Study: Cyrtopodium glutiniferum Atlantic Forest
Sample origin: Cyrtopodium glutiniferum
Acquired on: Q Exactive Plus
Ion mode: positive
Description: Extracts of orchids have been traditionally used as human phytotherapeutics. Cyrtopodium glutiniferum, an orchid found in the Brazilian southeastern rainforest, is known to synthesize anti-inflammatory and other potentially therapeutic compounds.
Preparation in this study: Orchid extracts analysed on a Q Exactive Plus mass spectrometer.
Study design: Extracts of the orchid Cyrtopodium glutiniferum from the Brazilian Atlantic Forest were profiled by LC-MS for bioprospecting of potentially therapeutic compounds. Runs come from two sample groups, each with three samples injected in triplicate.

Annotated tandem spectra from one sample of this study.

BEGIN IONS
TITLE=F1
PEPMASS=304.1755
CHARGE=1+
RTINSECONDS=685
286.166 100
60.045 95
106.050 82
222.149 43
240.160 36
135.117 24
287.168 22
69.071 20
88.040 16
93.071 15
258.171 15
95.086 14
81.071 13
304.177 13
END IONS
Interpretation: C14H26NO6+; most likely C14H25NO6 as [M+H]+. No structure assigned. Estimated probability 1.00.
Fragment ions: 60.045 = C2H6NO+; 69.071 = C5H9+; 81.071 = C6H9+; 88.040 = C3H6NO2+; 93.071 = C7H9+; 95.086 = C7H11+; 106.050 = C3H8NO3+ loss of C11H18O3; 135.117 = C10H15+ loss of C4H11NO6; 222.149 = C13H20NO2+ loss of CH6O4; 240.160 = C13H22NO3+ loss of CH2O2 + H2O; 258.171 = C13H24NO4+ loss of CH2O2; 286.166 = C14H24NO5+ loss of H2O; 304.177 = C14H26NO6+ (precursor)
Chance of each structure for C14H25NO6 [M+H]+: O=C(O)CCCCCCCCCC(=O)NC(CO)C(=O)O (in silico) 0.21; none of these 0.79

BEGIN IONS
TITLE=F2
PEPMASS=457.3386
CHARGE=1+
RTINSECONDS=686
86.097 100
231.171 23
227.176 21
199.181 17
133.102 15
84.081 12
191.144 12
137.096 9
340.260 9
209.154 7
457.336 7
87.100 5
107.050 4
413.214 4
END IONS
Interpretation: C23H45N4O5+; most likely C23H44N4O5 as [M+H]+. No structure assigned. Estimated probability 0.95.
Fragment ions: 84.081 = C5H10N+; 86.097 = C5H12N+; 133.102 = C10H13+; 137.096 = C9H13O+; 191.144 = C13H19O+; 199.181 = C11H23N2O+; 209.154 = C13H21O2+; 227.176 = C12H23N2O2+; 231.171 = C11H23N2O3+; 340.260 = C18H34N3O3+ loss of C5H11NO2; 457.336 = C23H45N4O5+ (precursor)

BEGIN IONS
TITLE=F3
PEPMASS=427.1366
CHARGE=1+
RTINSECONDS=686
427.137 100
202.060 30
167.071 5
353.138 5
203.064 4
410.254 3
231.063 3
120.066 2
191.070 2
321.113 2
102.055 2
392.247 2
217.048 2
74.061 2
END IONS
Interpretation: C21H24NaO8+; most likely C21H24O8 as [M+Na]+. No structure assigned. Estimated probability 0.97.
Fragment ions: 167.071 = C9H11O3+; 191.070 = C11H11O3+; 202.060 = C10H11NaO3+•; 217.048 = C10H10NaO4+; 231.063 = C11H12NaO4+ loss of C10H12O4; 321.113 = C20H17O4+ loss of CH7NaO4; 353.138 = C19H22NaO5+ loss of C2H2O3; 427.137 = C21H24NaO8+ (precursor)
Chance of each structure for C21H24O8 [M+Na]+: COc1cc(C=CCO)ccc1OC(CO)C(=O)c1cc(OC)c(O)c(OC)c1 (in silico) 0.16; Nitidanin, COc1cc(C2Oc3cc(C=CCO)cc(OC)c3OC2CO)cc(OC)c1O 0.03; none of these 0.81

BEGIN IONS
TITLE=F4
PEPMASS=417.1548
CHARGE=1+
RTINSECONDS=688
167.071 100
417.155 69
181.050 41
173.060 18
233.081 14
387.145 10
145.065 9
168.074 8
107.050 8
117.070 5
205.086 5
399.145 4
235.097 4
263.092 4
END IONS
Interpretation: The ion is C22H25O8+. Estimated probability 0.99.
Fragment ions: 107.050 = C7H7O+; 117.070 = C9H9+; 145.065 = C10H9O+; 167.071 = C9H11O3+; 173.060 = C11H9O2+; 181.050 = C9H9O4+; 233.081 = C13H13O4+ loss of C9H12O4; 387.145 = C21H23O7+ loss of CH2O; 399.145 = C22H23O7+ loss of H2O; 417.155 = C22H25O8+ (precursor)

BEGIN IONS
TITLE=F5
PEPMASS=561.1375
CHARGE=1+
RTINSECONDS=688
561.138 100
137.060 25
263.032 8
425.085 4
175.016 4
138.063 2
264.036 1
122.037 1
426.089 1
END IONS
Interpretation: No annotation.

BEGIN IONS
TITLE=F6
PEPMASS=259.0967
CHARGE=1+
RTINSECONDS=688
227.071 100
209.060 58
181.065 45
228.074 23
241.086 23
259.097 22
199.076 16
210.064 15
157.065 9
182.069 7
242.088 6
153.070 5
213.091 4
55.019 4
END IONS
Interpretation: C15H15O4+; most likely C15H14O4 as [M+H]+. No structure assigned. Estimated probability 0.96.
Fragment ions: 153.070 = C12H9+ loss of C3H6O4; 157.065 = C11H9O+ loss of C4H6O3; 181.065 = C13H9O+ loss of C2H6O3; 199.076 = C13H11O2+ loss of C2H4O2; 209.060 = C14H9O2+ loss of CH6O2; 227.071 = C14H11O3+ loss of CH4O; 241.086 = C15H13O3+ loss of H2O; 259.097 = C15H15O4+ (precursor)

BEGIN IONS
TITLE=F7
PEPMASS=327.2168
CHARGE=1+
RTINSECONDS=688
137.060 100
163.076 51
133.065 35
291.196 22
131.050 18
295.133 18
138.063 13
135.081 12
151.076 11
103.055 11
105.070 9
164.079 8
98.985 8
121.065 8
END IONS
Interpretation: The ion is C18H31O5+. Estimated probability 0.93.
Fragment ions: 103.055 = C8H7+; 105.070 = C8H9+; 121.065 = C8H9O+; 131.050 = C9H7O+ loss of C9H24O4; 133.065 = C9H9O+ loss of C9H22O4; 135.081 = C9H11O+ loss of C9H20O4; 137.060 = C8H9O2+ loss of C10H22O3; 151.076 = C9H11O2+ loss of C9H20O3; 163.076 = C10H11O2+ loss of C8H20O3; 291.196 = C18H27O3+ loss of 2 H2O

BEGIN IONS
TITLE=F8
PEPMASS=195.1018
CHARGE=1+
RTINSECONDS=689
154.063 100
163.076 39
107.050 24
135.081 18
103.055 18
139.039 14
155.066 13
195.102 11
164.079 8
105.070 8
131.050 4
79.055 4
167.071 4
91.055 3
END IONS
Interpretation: C11H14O3, seen as [M+H]+. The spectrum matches 4-Allyl-2,6-dimethoxyphenol, C=CCc1cc(OC)c(O)c(OC)c1 (MSI level 2). (Benzenoids / Phenols).
Fragment ions: 79.055 = C6H7+ loss of C5H8O3; 91.055 = C7H7+ benzyl/tropylium; 103.055 = C8H7+ loss of C3H8O3; 105.070 = C8H9+ loss of C3H6O3; 107.050 = C7H7O+ hydroxybenzyl; 131.050 = C9H7O+ loss of C2H8O2; 135.081 = C9H11O+ loss of C2H4O2; 139.039 = C7H7O3+ loss of C4H8; 154.063 = C8H10O3+•; 163.076 = C10H11O2+ loss of CH4O; 167.071 = C9H11O3+ loss of C2H4; 195.102 = C11H15O3+ (precursor)

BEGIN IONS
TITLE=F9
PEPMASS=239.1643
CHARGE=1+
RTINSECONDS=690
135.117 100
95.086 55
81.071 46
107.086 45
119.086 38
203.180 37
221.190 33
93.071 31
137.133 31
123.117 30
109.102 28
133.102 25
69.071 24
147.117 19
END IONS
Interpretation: C14H23O3+; most likely C14H22O3 as [M+H]+. No structure assigned. Estimated probability 0.74.
Fragment ions: 69.071 = C5H9+ loss of C9H14O3; 81.071 = C6H9+ loss of C8H14O3; 93.071 = C7H9+ loss of C7H14O3; 95.086 = C7H11+ loss of C7H12O3; 107.086 = C8H11+ loss of C6H12O3; 109.102 = C8H13+ loss of C6H10O3; 119.086 = C9H11+ loss of C5H12O3; 123.117 = C9H15+ loss of C5H8O3; 133.102 = C10H13+ loss of C4H10O3; 135.117 = C10H15+ loss of C4H8O3; 137.133 = C10H17+ loss of C4H6O3; 147.117 = C11H15+ loss of C3H8O3

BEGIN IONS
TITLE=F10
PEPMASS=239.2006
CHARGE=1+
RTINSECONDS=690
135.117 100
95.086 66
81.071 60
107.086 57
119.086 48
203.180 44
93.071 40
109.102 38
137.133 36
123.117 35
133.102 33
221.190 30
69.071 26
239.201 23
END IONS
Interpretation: The ion is C15H27O2+. Estimated probability 1.00.
Fragment ions: 69.071 = C5H9+ loss of C10H18O2; 81.071 = C6H9+ loss of C9H18O2; 93.071 = C7H9+ loss of C8H18O2; 95.086 = C7H11+ loss of C8H16O2; 107.086 = C8H11+ loss of C7H16O2; 109.102 = C8H13+ loss of C7H14O2; 119.086 = C9H11+ loss of C6H16O2; 123.117 = C9H15+ loss of C6H12O2; 135.117 = C10H15+ loss of C5H12O2; 137.133 = C10H17+ loss of C5H10O2; 203.180 = C15H23+ loss of 2 H2O; 221.190 = C15H25O+ loss of H2O; 239.201 = C15H27O2+ (precursor)

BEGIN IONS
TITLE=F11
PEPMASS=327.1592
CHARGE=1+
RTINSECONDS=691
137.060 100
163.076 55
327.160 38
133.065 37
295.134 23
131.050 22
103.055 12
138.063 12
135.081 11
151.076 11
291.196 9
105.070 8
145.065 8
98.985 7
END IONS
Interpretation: The ion is C20H23O4+. Estimated probability 1.00.
Fragment ions: 103.055 = C8H7+; 105.070 = C8H9+; 131.050 = C9H7O+ loss of C11H16O3; 133.065 = C9H9O+ loss of C11H14O3; 135.081 = C9H11O+ loss of C11H12O3; 137.060 = C8H9O2+ loss of C12H14O2; 145.065 = C10H9O+ loss of C10H14O3; 151.076 = C9H11O2+ loss of C11H12O2; 163.076 = C10H11O2+ loss of C10H12O2; 295.134 = C19H19O3+ loss of CH4O; 327.160 = C20H23O4+ (precursor)
Chance of each structure: Secoisolariciresinol, COc1cc(CC(CO)C(CO)Cc2ccc(O)c(OC)c2)ccc1O as [M+H-2H2O]+ 0.30; COc1ccc2c(c1)CC(C1COc3ccc(OC)cc3C1)CO2 as [M+H]+ 0.03; none of these 0.67

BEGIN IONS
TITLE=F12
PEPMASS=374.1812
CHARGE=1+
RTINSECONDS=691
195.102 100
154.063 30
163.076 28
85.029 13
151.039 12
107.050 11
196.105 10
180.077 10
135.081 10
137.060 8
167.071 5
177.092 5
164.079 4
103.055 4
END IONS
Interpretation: C17H28NO8+; most likely C17H24O8 as [M+NH4]+. No structure assigned. Likely class: Organooxygen compounds. Estimated probability 0.99.
Fragment ions: 85.029 = C4H5O2+; 103.055 = C8H7+; 107.050 = C7H7O+; 135.081 = C9H11O+; 137.060 = C8H9O2+; 151.039 = C8H7O3+; 154.063 = C8H10O3+•; 163.076 = C10H11O2+; 167.071 = C9H11O3+; 177.092 = C11H13O2+ loss of C6H15NO6; 195.102 = C11H15O3+ loss of C6H13NO5

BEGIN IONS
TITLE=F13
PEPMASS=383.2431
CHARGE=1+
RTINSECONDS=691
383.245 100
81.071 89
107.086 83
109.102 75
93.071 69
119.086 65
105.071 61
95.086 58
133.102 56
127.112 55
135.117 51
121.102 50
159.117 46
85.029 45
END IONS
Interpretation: The ion is C21H35O6+. Likely class: Prenol lipids. Estimated probability 0.99.
Fragment ions: 81.071 = C6H9+; 85.029 = C4H5O2+; 93.071 = C7H9+; 95.086 = C7H11+; 105.071 = C8H9+; 107.086 = C8H11+; 109.102 = C8H13+; 119.086 = C9H11+; 121.102 = C9H13+; 127.112 = C8H15O+; 133.102 = C10H13+; 135.117 = C10H15+; 159.117 = C12H15+; 383.245 = C21H35O6+ (precursor)

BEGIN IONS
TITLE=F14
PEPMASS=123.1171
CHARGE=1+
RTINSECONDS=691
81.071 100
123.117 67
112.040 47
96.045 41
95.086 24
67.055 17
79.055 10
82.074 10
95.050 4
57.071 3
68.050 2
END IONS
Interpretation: The ion is C9H15+. Estimated probability 1.00.
Fragment ions: 67.055 = C5H7+ loss of C4H8; 79.055 = C6H7+ loss of C3H8; 81.071 = C6H9+ loss of C3H6; 95.086 = C7H11+ loss of C2H4; 123.117 = C9H15+ (precursor)

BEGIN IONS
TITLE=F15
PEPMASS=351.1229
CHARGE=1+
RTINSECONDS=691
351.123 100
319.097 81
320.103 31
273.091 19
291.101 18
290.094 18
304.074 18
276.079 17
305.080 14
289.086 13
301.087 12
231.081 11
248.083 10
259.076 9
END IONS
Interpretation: The ion is C21H19O5+. Estimated probability 1.00.
Fragment ions: 231.081 = C17H11O+ loss of C4H8O4; 248.083 = C17H12O2+•; 259.076 = C18H11O2+ loss of C3H8O3; 273.091 = C19H13O2+ loss of C2H6O3; 276.079 = C18H12O3+•; 289.086 = C19H13O3+ loss of C2H6O2; 301.087 = C20H13O3+ loss of CH6O2; 304.074 = C19H12O4+•; 319.097 = C20H15O4+ loss of CH4O; 351.123 = C21H19O5+ (precursor)

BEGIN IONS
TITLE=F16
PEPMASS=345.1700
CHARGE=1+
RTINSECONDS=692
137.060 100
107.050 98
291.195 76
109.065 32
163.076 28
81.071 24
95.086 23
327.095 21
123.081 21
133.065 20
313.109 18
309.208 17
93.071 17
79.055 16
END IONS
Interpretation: C20H25O5+; most likely C20H24O5 as [M+H]+. No structure assigned. Estimated probability 0.93.
Fragment ions: 79.055 = C6H7+; 81.071 = C6H9+; 93.071 = C7H9+; 95.086 = C7H11+; 107.050 = C7H7O+; 109.065 = C7H9O+; 123.081 = C8H11O+; 133.065 = C9H9O+; 137.060 = C8H9O2+; 163.076 = C10H11O2+ loss of C10H14O3

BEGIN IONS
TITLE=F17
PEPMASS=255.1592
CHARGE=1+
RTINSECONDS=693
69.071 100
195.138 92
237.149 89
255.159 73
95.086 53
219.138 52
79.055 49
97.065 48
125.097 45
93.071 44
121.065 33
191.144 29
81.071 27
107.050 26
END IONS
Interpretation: The ion is C14H23O4+. Estimated probability 0.99.
Fragment ions: 69.071 = C5H9+ loss of C9H14O4; 79.055 = C6H7+ loss of C8H16O4; 81.071 = C6H9+ loss of C8H14O4; 93.071 = C7H9+ loss of C7H14O4; 95.086 = C7H11+ loss of C7H12O4; 97.065 = C6H9O+ loss of C8H14O3; 107.050 = C7H7O+ loss of C7H16O3; 121.065 = C8H9O+ loss of C6H14O3; 125.097 = C8H13O+ loss of C6H10O3; 191.144 = C13H19O+ loss of CH2O2 + H2O; 195.138 = C12H19O2+ loss of C2H4O2; 219.138 = C14H19O2+ loss of 2 H2O; 237.149 = C14H21O3+ loss of H2O; 255.159 = C14H23O4+ (precursor)

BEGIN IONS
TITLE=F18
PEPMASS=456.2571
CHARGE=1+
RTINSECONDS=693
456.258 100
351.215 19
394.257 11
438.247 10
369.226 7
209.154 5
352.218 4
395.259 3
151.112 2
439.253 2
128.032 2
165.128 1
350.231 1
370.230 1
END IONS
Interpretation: C21H39NNaO8+; most likely C21H39NO8 as [M+Na]+. No structure assigned. Estimated probability 0.96.
Fragment ions: 128.032 = C3H7NNaO3+; 151.112 = C10H15O+; 165.128 = C11H17O+; 209.154 = C13H21O2+; 351.215 = C18H32NaO5+ loss of C3H7NO3; 369.226 = C18H34NaO6+ loss of C3H5NO2; 394.257 = C20H37NNaO5+ loss of CH2O3; 438.247 = C21H37NNaO7+ loss of H2O; 456.258 = C21H39NNaO8+ (precursor)

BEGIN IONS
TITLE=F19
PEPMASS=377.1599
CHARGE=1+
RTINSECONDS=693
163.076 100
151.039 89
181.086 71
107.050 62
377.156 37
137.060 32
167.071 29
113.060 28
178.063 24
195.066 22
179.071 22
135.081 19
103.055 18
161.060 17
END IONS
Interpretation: C20H25O7+; most likely C20H24O7 as [M+H]+. No structure assigned. Estimated probability 0.89.
Fragment ions: 103.055 = C8H7+; 107.050 = C7H7O+; 113.060 = C6H9O2+; 135.081 = C9H11O+; 137.060 = C8H9O2+; 151.039 = C8H7O3+; 161.060 = C10H9O2+; 163.076 = C10H11O2+; 167.071 = C9H11O3+; 178.063 = C10H10O3+•; 179.071 = C10H11O3+ loss of C10H14O4; 181.086 = C10H13O3+ loss of C10H12O4; 195.066 = C10H11O4+ loss of C10H14O3
Chance of each structure for C20H24O7 [M+H]+: COc1cc(C(=O)C(CO)Oc2ccc(CCCO)cc2OC)ccc1O (in silico) 0.14; none of these 0.86

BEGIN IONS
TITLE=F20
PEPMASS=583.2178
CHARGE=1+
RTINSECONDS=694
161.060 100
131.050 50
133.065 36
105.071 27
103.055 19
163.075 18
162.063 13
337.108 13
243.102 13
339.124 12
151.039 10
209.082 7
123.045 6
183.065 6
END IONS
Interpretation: The ion is C31H35O11+. Estimated probability 0.93.
Fragment ions: 103.055 = C8H7+; 105.071 = C8H9+; 123.045 = C7H7O2+; 131.050 = C9H7O+; 133.065 = C9H9O+; 151.039 = C8H7O3+; 161.060 = C10H9O2+; 163.075 = C10H11O2+; 183.065 = C9H11O4+; 209.082 = C11H13O4+; 243.102 = C15H15O3+; 337.108 = C20H17O5+; 339.124 = C20H19O5+

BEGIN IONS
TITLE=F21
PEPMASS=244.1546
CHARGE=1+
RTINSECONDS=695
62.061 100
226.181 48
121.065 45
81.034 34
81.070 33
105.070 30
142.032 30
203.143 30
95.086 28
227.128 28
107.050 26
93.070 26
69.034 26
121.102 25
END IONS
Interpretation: The ion is C12H22NO4+. Estimated probability 0.98.
Fragment ions: 69.034 = C4H5O+ loss of C8H17NO3; 81.034 = C5H5O+ loss of C7H17NO3; 81.070 = C6H9+ loss of C6H13NO4; 93.070 = C7H9+ loss of C5H13NO4; 95.086 = C7H11+ loss of C5H11NO4; 105.070 = C8H9+ loss of C4H13NO4; 107.050 = C7H7O+ loss of C5H15NO3; 121.065 = C8H9O+ loss of C4H13NO3; 121.102 = C9H13+ loss of C3H9NO4; 227.128 = C12H19O4+ loss of NH3

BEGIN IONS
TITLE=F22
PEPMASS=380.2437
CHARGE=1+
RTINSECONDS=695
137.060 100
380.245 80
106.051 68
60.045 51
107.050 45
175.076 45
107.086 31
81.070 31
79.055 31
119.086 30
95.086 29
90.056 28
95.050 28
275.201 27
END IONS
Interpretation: The ion is C21H34NO5+. Estimated probability 0.99.
Fragment ions: 60.045 = C2H6NO+; 79.055 = C6H7+; 81.070 = C6H9+; 90.056 = C3H8NO2+; 95.050 = C6H7O+; 95.086 = C7H11+; 106.051 = C3H8NO3+; 107.050 = C7H7O+; 107.086 = C8H11+; 119.086 = C9H11+; 137.060 = C8H9O2+; 175.076 = C11H11O2+; 275.201 = C18H27O2+ loss of C3H7NO3; 380.245 = C21H34NO5+ (precursor)

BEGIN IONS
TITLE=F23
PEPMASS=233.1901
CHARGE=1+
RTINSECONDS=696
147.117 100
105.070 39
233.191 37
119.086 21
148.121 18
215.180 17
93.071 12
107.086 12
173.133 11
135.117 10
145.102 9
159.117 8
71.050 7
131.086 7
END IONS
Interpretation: The ion is C16H25O+. Estimated probability 1.00.
Fragment ions: 71.050 = C4H7O+ loss of C12H18; 93.071 = C7H9+ loss of C9H16O; 105.070 = C8H9+ loss of C8H16O; 107.086 = C8H11+ loss of C8H14O; 119.086 = C9H11+ loss of C7H14O; 131.086 = C10H11+ loss of C6H14O; 135.117 = C10H15+ loss of C6H10O; 145.102 = C11H13+ loss of C5H12O; 147.117 = C11H15+ loss of C5H10O; 159.117 = C12H15+ loss of C4H10O; 173.133 = C13H17+ loss of C3H8O; 215.180 = C16H23+ loss of H2O; 233.191 = C16H25O+ (precursor)

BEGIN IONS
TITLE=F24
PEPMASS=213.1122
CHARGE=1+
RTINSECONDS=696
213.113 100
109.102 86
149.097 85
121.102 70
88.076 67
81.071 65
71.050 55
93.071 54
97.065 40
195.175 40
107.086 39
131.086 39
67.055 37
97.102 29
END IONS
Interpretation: The ion is C11H17O4+. Estimated probability 0.99.
Fragment ions: 67.055 = C5H7+ loss of C6H10O4; 71.050 = C4H7O+ loss of C7H10O3; 81.071 = C6H9+ loss of C5H8O4; 93.071 = C7H9+ loss of C4H8O4; 97.065 = C6H9O+ loss of C5H8O3; 97.102 = C7H13+ loss of C4H4O4; 107.086 = C8H11+ loss of C3H6O4; 109.102 = C8H13+ loss of C3H4O4; 121.102 = C9H13+ loss of C2H4O4; 131.086 = C10H11+ loss of CH6O4; 149.097 = C10H13O+ loss of CH2O2 + H2O; 213.113 = C11H17O4+ (precursor)

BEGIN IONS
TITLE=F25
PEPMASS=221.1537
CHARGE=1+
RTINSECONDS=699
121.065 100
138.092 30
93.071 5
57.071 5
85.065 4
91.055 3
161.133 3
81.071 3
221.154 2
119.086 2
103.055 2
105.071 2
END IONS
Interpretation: The ion is C14H21O2+. Estimated probability 0.99.
Fragment ions: 57.071 = C4H9+ loss of C10H12O2; 93.071 = C7H9+ loss of C7H12O2; 121.065 = C8H9O+ loss of C6H12O; 221.154 = C14H21O2+ (precursor)

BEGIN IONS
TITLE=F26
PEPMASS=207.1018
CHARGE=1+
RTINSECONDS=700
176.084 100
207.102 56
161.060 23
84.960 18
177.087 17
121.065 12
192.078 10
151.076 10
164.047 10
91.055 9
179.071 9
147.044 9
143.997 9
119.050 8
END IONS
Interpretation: The ion is C12H15O3+. Estimated probability 1.00.
Fragment ions: 91.055 = C7H7+ loss of C5H8O3; 119.050 = C8H7O+ loss of C4H8O2; 121.065 = C8H9O+ loss of C4H6O2; 147.044 = C9H7O2+ loss of C3H8O; 151.076 = C9H11O2+ loss of C3H4O; 161.060 = C10H9O2+ loss of C2H6O; 176.084 = C11H12O2+•; 179.071 = C10H11O3+ loss of C2H4; 192.078 = C11H12O3+•; 207.102 = C12H15O3+ (precursor)

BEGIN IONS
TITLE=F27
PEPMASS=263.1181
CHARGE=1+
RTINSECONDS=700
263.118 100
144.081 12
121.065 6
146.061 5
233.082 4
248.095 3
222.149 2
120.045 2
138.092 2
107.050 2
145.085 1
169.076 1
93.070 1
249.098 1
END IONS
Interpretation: C17H15N2O+; most likely C17H14N2O as [M+H]+. No structure assigned. Estimated probability 0.93.
Fragment ions: 93.070 = C7H9+ loss of C10H6N2O; 107.050 = C7H7O+ loss of C10H8N2; 120.045 = C7H6NO+ loss of C10H9N; 121.065 = C8H9O+ loss of C9H6N2; 144.081 = C10H10N+ loss of C7H5NO; 146.061 = C9H8NO+ loss of C8H7N; 169.076 = C11H9N2+ loss of C6H6O; 248.095 = C16H12N2O+•; 263.118 = C17H15N2O+ (precursor)
Chance of each structure for C17H14N2O [M+H]+: 2-(4,9-dihydro-3H-pyrido[3,4-b]indol-1-yl)phenol, Oc1ccccc1C1=NCCc2c1[nH]c1ccccc21 0.18; Oc1ccc(C2=NCCc3c2[nH]c2ccccc32)cc1 (in silico) 0.09; none of these 0.73

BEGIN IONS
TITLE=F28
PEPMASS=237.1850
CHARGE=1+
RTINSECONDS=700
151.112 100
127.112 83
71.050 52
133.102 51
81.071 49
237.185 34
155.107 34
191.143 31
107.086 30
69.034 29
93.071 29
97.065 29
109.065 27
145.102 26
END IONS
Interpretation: The ion is C15H25O2+. Estimated probability 1.00.
Fragment ions: 69.034 = C4H5O+ loss of C11H20O; 71.050 = C4H7O+ loss of C11H18O; 81.071 = C6H9+ loss of C9H16O2; 93.071 = C7H9+ loss of C8H16O2; 97.065 = C6H9O+ loss of C9H16O; 107.086 = C8H11+ loss of C7H14O2; 109.065 = C7H9O+ loss of C8H16O; 127.112 = C8H15O+ loss of C7H10O; 133.102 = C10H13+ loss of C5H12O2; 151.112 = C10H15O+ loss of C5H10O; 155.107 = C9H15O2+ loss of C6H10; 191.143 = C13H19O+ loss of C2H6O; 237.185 = C15H25O2+ (precursor)

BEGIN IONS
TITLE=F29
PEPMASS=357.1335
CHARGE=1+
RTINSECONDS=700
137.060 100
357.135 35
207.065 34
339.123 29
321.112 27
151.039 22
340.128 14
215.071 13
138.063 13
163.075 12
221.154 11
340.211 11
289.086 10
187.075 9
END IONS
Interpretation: C20H21O6+; most likely C20H20O6 as [M+H]+. No structure assigned. Estimated probability 0.96.
Fragment ions: 137.060 = C8H9O2+; 151.039 = C8H7O3+; 163.075 = C10H11O2+ loss of C10H10O4; 187.075 = C12H11O2+ loss of C8H10O4; 207.065 = C11H11O4+ loss of C9H10O2; 215.071 = C13H11O3+ loss of C7H10O3; 339.123 = C20H19O5+ loss of H2O; 357.135 = C20H21O6+ (precursor)

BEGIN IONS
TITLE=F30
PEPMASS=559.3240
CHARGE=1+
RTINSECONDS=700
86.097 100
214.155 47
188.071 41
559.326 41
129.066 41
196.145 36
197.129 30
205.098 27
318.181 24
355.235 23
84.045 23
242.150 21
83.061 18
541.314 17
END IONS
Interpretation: C28H43N6O6+; most likely C28H42N6O6 as [M+H]+. No structure assigned. Estimated probability 0.99.
Fragment ions: 83.061 = C4H7N2+; 84.045 = C4H6NO+; 86.097 = C5H12N+; 129.066 = C5H9N2O2+; 188.071 = C11H10NO2+; 196.145 = C10H18N3O+; 197.129 = C10H17N2O2+; 205.098 = C11H13N2O2+; 214.155 = C10H20N3O2+; 242.150 = C11H20N3O3+; 318.181 = C15H22N6O2+•; 355.235 = C17H31N4O4+; 541.314 = C28H41N6O5+ loss of H2O; 559.326 = C28H43N6O6+ (precursor)
